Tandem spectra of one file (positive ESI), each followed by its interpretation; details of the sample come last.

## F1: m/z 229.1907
(81.0697;6.49) C6H9+
(86.0957;27.12) C5H12N+
(98.0961;66.41) C6H12N+
(116.1064;56.25) C6H14NO+
(132.1005;6.90)
(139.1226;13.05) C8H15N2+ (loss of C4H10O2)
(155.1173;4.06) C8H15N2O+ (loss of C4H10O)
(181.1693;100.00) C11H21N2+ (loss of CH4O2)
(183.1478;3.45)
(184.1705;7.24)
(193.1331;20.29)
(211.1438;32.45)
(211.1800;52.73) C12H23N2O+ (loss of H2O)
(229.1913;9.06) C12H25N2O2+ precursor
C12H25N2O2+; most likely C12H24N2O2 as [M+H]+. No structure assigned. Class: Carboxylic acids and derivatives. It comes off at 211 s.
Chance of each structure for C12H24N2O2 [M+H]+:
- 0.07 2-amino-4-methyl-N-[(2S)-1-oxohexan-2-yl]pentanamide, CCCCC(C=O)NC(=O)C(N)CC(C)C
- 0.06 CC(C)CC(C=O)NC(=O)C(N)CC(C)C
- 0.87 something else

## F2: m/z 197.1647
(41.0385;19.40) C3H5+
(77.0390;10.19) C6H5+
(79.0543;15.54) C6H7+
(80.0495;50.49) C5H6N+
(81.0448;17.33) C4H5N2+
(81.0572;100.00)
(82.0528;11.75)
(93.0442;10.74) C5H5N2+
(95.0602;18.18) C5H7N2+
(96.0808;15.81) C6H10N+
(121.0760;55.86)
(122.0832;13.92) C7H10N2+•
(135.0911;9.59) C8H11N2+ (loss of C3H10O)
(136.0993;69.48) C8H12N2+•
C11H21N2O+; most likely C11H20N2O as [M+H]+. No structure assigned. Class: Azoles. It comes off at 196 s.

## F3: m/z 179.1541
(53.0379;13.94) C4H5+
(54.0332;9.83) C3H4N+
(67.0415;9.91)
(79.0544;7.87) C6H7+
(80.0493;28.39) C5H6N+ (loss of C6H13N)
(81.0447;14.78) C4H5N2+ (loss of C7H14)
(81.0574;100.00)
(81.9597;9.83)
(82.0527;8.03)
(93.0441;14.86) C5H5N2+ (loss of C6H14)
(94.0639;12.26)
(95.0586;28.30)
(121.0758;69.82) C7H9N2+ (loss of C4H10)
(122.0842;12.01) C7H10N2+•
C11H19N2+; most likely C11H18N2 as [M+H]+. No structure assigned. It comes off at 196 s.

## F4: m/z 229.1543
(55.0541;10.03) C4H7+
(81.0697;6.85) C6H9+
(86.0967;23.79) C5H12N+
(94.0642;10.17) C6H8N+
(95.0726;19.47)
(98.0965;9.18) C6H12N+
(116.1075;26.81) C6H14NO+
(135.0913;14.65) C8H11N2+ (loss of C3H10O3)
(161.1067;17.05) C10H13N2+ (loss of CH8O3)
(175.1231;9.44) C11H15N2+ (loss of 3 H2O)
(176.1304;57.81) C11H16N2+•
(181.1704;42.41)
(193.1334;100.00) C11H17N2O+ (loss of 2 H2O)
(211.1460;14.36)
Best ion formula, uncertain: C11H21N2O3+. It comes off at 208 s.

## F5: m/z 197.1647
(57.0706;3.18)
(121.0758;3.08)
(136.0979;4.20)
(141.1375;3.10)
(165.1394;13.73)
(179.1546;100.00) C11H19N2+ (loss of H2O)
(197.1644;5.34) C11H21N2O+ precursor
C11H21N2O+; most likely C11H20N2O as [M+H]+. No structure assigned. It comes off at 200 s.

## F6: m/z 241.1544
(82.0653;11.80) C5H8N+
(94.0657;5.88) C6H8N+
(95.0720;6.02)
(96.0800;7.56) C6H10N+
(135.0918;21.92) C8H11N2+
(160.1118;6.84) C11H14N+ (loss of CH7NO3)
(163.0865;98.68) C9H11N2O+ (loss of C3H10O2)
(177.1024;29.27) C10H13N2O+ (loss of C2H8O2)
(177.1390;17.94) C11H17N2+ (loss of CH2O2 + H2O)
(178.1208;3.62)
(181.0964;3.81)
(183.1142;8.38)
(205.1337;100.00) C12H17N2O+ (loss of 2 H2O)
(223.1444;71.58) C12H19N2O2+ (loss of H2O)
C12H21N2O3+; most likely C12H20N2O3 as [M+H]+. No structure assigned. Class: Diazines. It comes off at 207 s.
Chance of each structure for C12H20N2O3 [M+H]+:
- 0.24 CCC(C)(O)c1cnc(CC(C)C)c(=O)n1O
- 0.03 CCC(C)(O)c1cnc(C(O)C(C)C)c(=O)[nH]1 (in silico)
- 0.73 something else

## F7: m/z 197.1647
(55.0541;9.50) C4H7+
(68.0494;13.89) C4H6N+
(79.0543;11.93) C6H7+
(80.0491;36.72) C5H6N+
(81.0446;23.95) C4H5N2+
(81.0574;100.00)
(94.0531;15.66) C5H6N2+•
(94.0645;19.48) C6H8N+
(95.0615;20.91)
(96.0808;12.07) C6H10N+
(121.0761;71.63)
(122.0827;12.99) C7H10N2+•
(135.0916;12.18) C8H11N2+ (loss of C3H10O)
(136.0995;77.88) C8H12N2+•
C11H21N2O+; most likely C11H20N2O as [M+H]+. No structure assigned. Class: Azoles. It comes off at 194 s.

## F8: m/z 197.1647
(41.0383;12.77) C3H5+
(68.0494;14.04) C4H6N+
(79.0543;10.23) C6H7+
(80.0496;41.43) C5H6N+
(81.0448;15.15) C4H5N2+
(81.0575;100.00)
(94.0528;17.71) C5H6N2+•
(94.0640;14.39) C6H8N+
(95.0609;22.08) C5H7N2+
(96.0808;14.43) C6H10N+
(121.0760;57.67)
(122.0840;15.56) C7H10N2+•
(135.0915;13.79) C8H11N2+ (loss of C3H10O)
(136.0995;79.39) C8H12N2+•
The ion is C11H21N2O+. Class: Azoles. It comes off at 192 s.

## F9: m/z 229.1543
(44.0493;11.13) C2H6N+
(82.0651;11.94) C5H8N+
(83.0491;12.18) C5H7O+
(86.0963;66.99) C5H12N+
(94.0648;15.19) C6H8N+
(95.0722;10.73)
(98.0962;41.65) C6H12N+
(116.1067;100.00) C6H14NO+
(161.1063;16.97) C10H13N2+ (loss of CH8O3)
(175.1220;13.17) C11H15N2+ (loss of 3 H2O)
(176.1299;48.02) C11H16N2+•
(181.1694;70.21)
(193.1333;84.23) C11H17N2O+ (loss of 2 H2O)
(211.1432;12.17) C11H19N2O2+ (loss of H2O)
Best ion formula, uncertain: C11H21N2O3+. It comes off at 208 s.

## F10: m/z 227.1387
(84.0441;3.06)
(149.0710;5.15) C8H9N2O+ (loss of C3H10O2)
(177.1383;14.39)
(191.1178;100.00) C11H15N2O+ (loss of 2 H2O)
(195.1484;18.24)
(209.1283;93.26) C11H17N2O2+ (loss of H2O)
(227.1403;20.10) C11H19N2O3+ precursor
C11H19N2O3+; most likely C11H18N2O3 as [M+H]+. No structure assigned. Class: Diazines. It comes off at 197 s.

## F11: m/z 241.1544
(183.1123;3.95)
(205.1333;14.33) C12H17N2O+ (loss of 2 H2O)
(223.1439;100.00) C12H19N2O2+ (loss of H2O)
(241.1548;14.87) C12H21N2O3+ precursor
C12H21N2O3+; most likely C12H20N2O3 as [M+H]+. No structure assigned. It comes off at 204 s.

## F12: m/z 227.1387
(55.0543;4.12) C4H7+
(94.0644;3.64)
(121.0756;7.50) C7H9N2+
(135.0917;3.76)
(137.0706;4.32) C7H9N2O+ (loss of C4H10O2)
(149.0718;14.60)
(169.0842;4.05)
(174.0907;9.58) C11H12NO+ (loss of 2 H2O + NH3)
(176.0938;4.81)
(177.1392;21.18)
(191.1178;100.00) C11H15N2O+ (loss of 2 H2O)
(209.0813;3.78)
(209.1286;18.09) C11H17N2O2+ (loss of H2O)
(227.1407;3.58) C11H19N2O3+ precursor
C11H19N2O3+; most likely C11H18N2O3 as [M+H]+. No structure assigned. Class: Diazines. It comes off at 199 s.

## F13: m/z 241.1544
(57.0692;3.99)
(94.0642;6.60) C6H8N+
(95.0722;5.71)
(97.0640;4.42) C6H9O+
(118.0650;4.11) C8H8N+
(135.0916;8.81) C8H11N2+
(163.0867;100.00) C9H11N2O+ (loss of C3H10O2)
(164.0943;7.07)
(177.1025;21.09) C10H13N2O+ (loss of C2H8O2)
(177.1391;8.56) C11H17N2+ (loss of CH2O2 + H2O)
(183.1129;5.83) C9H15N2O2+ (loss of C3H6O)
(195.1491;3.79)
(205.1334;98.49) C12H17N2O+ (loss of 2 H2O)
(223.1440;73.93) C12H19N2O2+ (loss of H2O)
C12H21N2O3+; most likely C12H20N2O3 as [M+H]+. No structure assigned. Class: Diazines. It comes off at 209 s.
Chance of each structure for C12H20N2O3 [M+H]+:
- 0.24 CCC(C)(O)c1cnc(CC(C)C)c(=O)n1O
- 0.03 CCC(C)(O)c1cnc(C(O)C(C)C)c(=O)[nH]1 (in silico)
- 0.73 something else

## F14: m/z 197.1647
(41.0379;18.88) C3H5+
(44.0497;19.43) C2H6N+
(57.0707;15.33) C4H9+
(70.0645;17.35) C4H8N+
(80.0499;41.21) C5H6N+
(81.0447;20.85) C4H5N2+
(81.0570;100.00)
(95.0594;27.17) C5H7N2+
(108.0683;19.79) C6H8N2+•
(116.0509;15.86)
(121.0761;53.08)
(122.0836;17.13) C7H10N2+•
(136.1002;41.24)
(149.1074;35.45) C9H13N2+ (loss of C2H8O)
C11H21N2O+; most likely C11H20N2O as [M+H]+. No structure assigned. It comes off at 200 s.

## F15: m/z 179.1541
(51.0237;5.29) C4H3+
(55.9332;5.58)
(58.9939;4.72)
(69.0697;10.11) C5H9+
(81.0573;12.68)
(84.0815;5.30) C5H10N+ (loss of C6H9N)
(91.0544;10.33) C7H7+ (loss of C4H12N2)
(95.0603;11.88) C5H7N2+ (loss of C6H12)
(96.0806;21.03) C6H10N+ (loss of C5H9N)
(120.0795;7.35) C8H10N+ (loss of C3H9N)
(122.0840;6.51)
(125.1071;6.40) C7H13N2+ (loss of C4H6)
(136.0990;82.52) C8H12N2+•
(179.1539;100.00) C11H19N2+ precursor
C11H19N2+; most likely C11H18N2 as [M+H]+. No structure assigned. It comes off at 196 s.

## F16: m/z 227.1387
(121.0756;5.60) C7H9N2+
(149.0710;37.11) C8H9N2O+ (loss of C3H10O2)
(163.0864;5.07) C9H11N2O+ (loss of C2H8O2)
(173.1067;7.82) C11H13N2+ (loss of 3 H2O)
(177.1387;19.38)
(191.1181;100.00) C11H15N2O+ (loss of 2 H2O)
(209.1278;13.66) C11H17N2O2+ (loss of H2O)
C11H19N2O3+; most likely C11H18N2O3 as [M+H]+. No structure assigned. Class: Diazines. It comes off at 197 s.

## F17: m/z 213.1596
(40.9688;27.37)
(41.0387;72.12) C3H5+
(43.0176;25.46) C2H3O+
(55.0541;71.73) C4H7+
(77.0391;43.43) C6H5+
(79.0545;29.17) C6H7+
(80.0493;84.13) C5H6N+
(81.0574;100.00)
(84.9594;33.25)
(120.9542;43.90)
(121.0751;31.40)
(122.0843;33.86) C7H10N2+•
(135.0914;30.66) C8H11N2+ (loss of C3H10O2)
(147.0917;46.70) C9H11N2+ (loss of C2H10O2)
C11H21N2O2+; most likely C11H20N2O2 as [M+H]+. No structure assigned. It comes off at 193 s.

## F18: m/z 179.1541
(41.0383;14.49) C3H5+
(53.0386;15.30) C4H5+
(54.0335;14.60) C3H4N+
(68.0495;14.38) C4H6N+
(77.0386;9.86) C6H5+
(80.0493;75.05) C5H6N+ (loss of C6H13N)
(81.0446;18.03) C4H5N2+ (loss of C7H14)
(81.0573;100.00)
(94.0524;16.50) C5H6N2+•
(94.0646;20.42) C6H8N+ (loss of C5H11N)
(95.0615;17.11)
(96.0808;10.33) C6H10N+ (loss of C5H9N)
(121.0756;44.87) C7H9N2+ (loss of C4H10)
(136.0990;23.38) C8H12N2+•
C11H19N2+; most likely C11H18N2 as [M+H]+. No structure assigned. It comes off at 190 s.

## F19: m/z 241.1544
(84.0807;4.84) C5H10N+
(94.0646;14.64) C6H8N+
(95.0727;4.50)
(123.0913;4.76) C7H11N2+
(134.0847;4.20)
(135.0915;16.19) C8H11N2+
(163.0865;73.44) C9H11N2O+ (loss of C3H10O2)
(164.0927;7.33)
(177.1018;19.76) C10H13N2O+ (loss of C2H8O2)
(177.1385;9.33) C11H17N2+ (loss of CH2O2 + H2O)
(183.1128;10.97) C9H15N2O2+ (loss of C3H6O)
(187.1234;4.69) C12H15N2+ (loss of 3 H2O)
(205.1337;100.00) C12H17N2O+ (loss of 2 H2O)
(223.1443;76.07) C12H19N2O2+ (loss of H2O)
C12H21N2O3+; most likely C12H20N2O3 as [M+H]+. No structure assigned. Class: Diazines. It comes off at 205 s.
Chance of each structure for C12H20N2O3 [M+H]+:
- 0.24 CCC(C)(O)c1cnc(CC(C)C)c(=O)n1O
- 0.03 CCC(C)(O)c1cnc(C(O)C(C)C)c(=O)[nH]1 (in silico)
- 0.73 something else

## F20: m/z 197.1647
(41.0378;17.83) C3H5+
(42.0334;8.94) C2H4N+
(55.0410;9.38)
(80.0490;27.98) C5H6N+
(81.0446;15.41) C4H5N2+
(81.0570;100.00)
(94.0636;12.22)
(95.0597;13.81) C5H7N2+
(96.0802;15.45) C6H10N+
(107.0592;8.15) C6H7N2+ (loss of C5H14O)
(121.0761;52.78)
(122.0832;21.46) C7H10N2+•
(135.0911;12.62) C8H11N2+ (loss of C3H10O)
(136.0994;66.70) C8H12N2+•
C11H21N2O+; most likely C11H20N2O as [M+H]+. No structure assigned. Class: Azoles. It comes off at 197 s.

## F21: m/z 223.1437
(94.0639;24.61) C6H8N+
(105.0723;12.15)
(107.0584;8.64)
(135.0546;13.04) C7H7N2O+ (loss of C5H12O)
(135.0914;39.99) C8H11N2+ (loss of C4H8O2)
(140.9611;10.01)
(146.0812;10.35)
(149.0695;13.44)
(163.0871;100.00) C9H11N2O+ (loss of C3H8O)
(164.0919;18.47)
(177.1381;17.82) C11H17N2+ (loss of CH2O2)
(190.1080;15.55)
(205.1333;49.78) C12H17N2O+ (loss of H2O)
(223.1429;39.94) C12H19N2O2+ precursor
The ion is C12H19N2O2+. It comes off at 206 s.

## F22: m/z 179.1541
(41.0381;5.03) C3H5+
(69.0701;12.35) C5H9+
(81.0451;3.52) C4H5N2+ (loss of C7H14)
(81.0566;9.25)
(96.0805;18.90) C6H10N+ (loss of C5H9N)
(121.0761;10.02) C7H9N2+ (loss of C4H10)
(122.0838;6.14)
(123.0912;5.80) C7H11N2+ (loss of C4H8)
(136.0989;78.96) C8H12N2+•
(137.1067;3.53) C8H13N2+ (loss of C3H6)
(149.1048;3.48)
(151.1219;9.42) C9H15N2+ (loss of C2H4)
(164.1314;7.64)
(179.1544;100.00) C11H19N2+ precursor
C11H19N2+; most likely C11H18N2 as [M+H]+. No structure assigned. It comes off at 194 s.

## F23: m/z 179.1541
(41.0382;18.71) C3H5+
(54.0336;18.95) C3H4N+
(67.0414;9.70)
(68.0490;11.79) C4H6N+
(77.0385;8.86) C6H5+
(79.0540;12.34) C6H7+
(80.0495;79.88) C5H6N+ (loss of C6H13N)
(81.0571;100.00)
(82.0524;19.63)
(93.0444;13.09) C5H5N2+ (loss of C6H14)
(95.0604;17.75) C5H7N2+ (loss of C6H12)
(96.0813;15.00) C6H10N+ (loss of C5H9N)
(121.0758;42.11) C7H9N2+ (loss of C4H10)
(136.0996;17.05) C8H12N2+•
C11H19N2+; most likely C11H18N2 as [M+H]+. No structure assigned. It comes off at 194 s.

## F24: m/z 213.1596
(84.0801;6.10) C5H10N+
(85.0283;3.24)
(94.9638;4.14)
(135.0902;3.41)
(177.1388;72.66) C11H17N2+ (loss of 2 H2O)
(195.1494;100.00) C11H19N2O+ (loss of H2O)
(196.1337;3.94)
(213.1604;32.93) C11H21N2O2+ precursor
Best ion formula, uncertain: C11H21N2O2+. It comes off at 191 s.

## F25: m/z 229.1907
(81.0697;4.13) C6H9+
(86.0963;16.36) C5H12N+
(98.0963;69.14) C6H12N+
(116.1067;61.33) C6H14NO+
(132.1019;5.00) C6H14NO2+ (loss of C6H11N)
(139.1221;16.15) C8H15N2+ (loss of C4H10O2)
(155.1175;3.67)
(181.1699;100.00) C11H21N2+ (loss of CH4O2)
(183.1484;3.04)
(184.1695;3.54)
(193.1333;23.62)
(211.1437;46.53)
(211.1804;53.91) C12H23N2O+ (loss of H2O)
C12H25N2O2+; most likely C12H24N2O2 as [M+H]+. No structure assigned. Class: Carboxylic acids and derivatives. It comes off at 209 s.
Chance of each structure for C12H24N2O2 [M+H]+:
- 0.07 2-amino-4-methyl-N-[(2S)-1-oxohexan-2-yl]pentanamide, CCCCC(C=O)NC(=O)C(N)CC(C)C
- 0.06 CC(C)CC(C=O)NC(=O)C(N)CC(C)C
- 0.87 something else

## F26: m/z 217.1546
(43.0169;5.60) C2H3O+
(43.0536;12.94) C3H7+
(44.0119;5.87)
(55.0192;5.68)
(55.0540;3.68)
(55.9346;10.01)
(56.0490;7.86) C3H6N+
(71.0844;6.04) C5H11+
(72.9361;5.65)
(84.0442;100.00) C4H6NO+
(88.1123;57.28) C5H14N+
(96.9609;5.97)
(130.0487;10.06) C5H8NO3+ (loss of C5H13N)
(200.1282;27.69) C10H18NO3+ (loss of NH3)
C10H21N2O3+; most likely C10H20N2O3 as [M+H]+. No structure assigned. Class: Carboxylic acids and derivatives. It comes off at 200 s.
Chance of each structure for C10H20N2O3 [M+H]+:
- 0.17 2-amino-5-oxo-5-(pentylamino)pentanoic acid, CCCCCNC(=O)CCC(N)C(=O)O
- 0.08 CC(C)CCNC(=O)CCC(N)C(=O)O (in silico)
- 0.05 2-amino-5-(2-methylbutylamino)-5-oxopentanoic acid, CCC(C)CNC(=O)CCC(N)C(=O)O (in silico)
- 0.70 something else

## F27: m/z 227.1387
(53.0381;56.20) C4H5+
(55.0544;38.40) C4H7+
(67.0419;89.99)
(67.0535;97.66) C5H7+
(80.0501;33.98) C5H6N+
(81.0569;64.31)
(82.0650;38.06) C5H8N+
(94.0648;100.00) C6H8N+
(121.0760;82.91) C7H9N2+
(133.0750;26.93) C8H9N2+ (loss of C3H10O3)
(147.0927;30.81)
(149.0705;39.79) C8H9N2O+ (loss of C3H10O2)
(157.0763;32.10) C10H9N2+ (loss of CH10O3)
(161.1056;23.54)
C11H19N2O3+; most likely C11H18N2O3 as [M+H]+. No structure assigned. It comes off at 196 s.

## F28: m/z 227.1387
(149.0708;6.70) C8H9N2O+ (loss of C3H10O2)
(151.0861;7.03) C8H11N2O+ (loss of C3H8O2)
(177.1381;19.49)
(191.1180;87.60) C11H15N2O+ (loss of 2 H2O)
(195.1485;13.85)
(209.1283;100.00) C11H17N2O2+ (loss of H2O)
(227.1397;16.64) C11H19N2O3+ precursor
C11H19N2O3+; most likely C11H18N2O3 as [M+H]+. No structure assigned. Class: Diazines. It comes off at 196 s.

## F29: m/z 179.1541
(41.0380;8.45) C3H5+
(68.0489;9.24) C4H6N+
(77.0386;10.12) C6H5+
(79.0541;10.27) C6H7+
(80.0494;54.30) C5H6N+ (loss of C6H13N)
(81.0447;19.10) C4H5N2+ (loss of C7H14)
(81.0572;100.00)
(94.0527;16.09) C5H6N2+•
(94.0644;10.58) C6H8N+ (loss of C5H11N)
(95.0606;11.97) C5H7N2+ (loss of C6H12)
(96.0804;9.97) C6H10N+ (loss of C5H9N)
(121.0757;38.50) C7H9N2+ (loss of C4H10)
(135.0915;10.92) C8H11N2+ (loss of C3H8)
(136.0998;14.22) C8H12N2+•
C11H19N2+; most likely C11H18N2 as [M+H]+. No structure assigned. It comes off at 193 s.

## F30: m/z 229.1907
(41.0385;5.86) C3H5+
(43.0536;8.58) C3H7+
(60.0440;5.89) C2H6NO+
(81.0698;10.70) C6H9+
(83.0495;8.03) C5H7O+
(86.0961;69.29) C5H12N+
(98.0964;37.28) C6H12N+
(116.1069;100.00) C6H14NO+
(155.1179;6.28) C8H15N2O+ (loss of C4H10O)
(176.1299;19.40)
(181.1696;90.19) C11H21N2+ (loss of CH4O2)
(184.1682;18.76) C11H22NO+ (loss of CH3NO)
(193.1329;29.61)
(211.1798;12.34) C12H23N2O+ (loss of H2O)
The ion is C12H25N2O2+. Class: Carboxylic acids and derivatives. It comes off at 211 s.

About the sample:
Organism: Aspergillus section Flavi
Acquired on: Agilent Quadrupole Time-of-Flight LC/MS
Study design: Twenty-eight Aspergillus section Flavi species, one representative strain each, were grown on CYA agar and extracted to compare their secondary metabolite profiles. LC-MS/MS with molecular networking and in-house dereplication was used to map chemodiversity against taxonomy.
Run details: extract: isopropanol:ethyl acetate (1:3) with 1% formic acid; time: 7 days; material: agar culture plugs; medium: Czapek yeast agar (CYA)
Dataset: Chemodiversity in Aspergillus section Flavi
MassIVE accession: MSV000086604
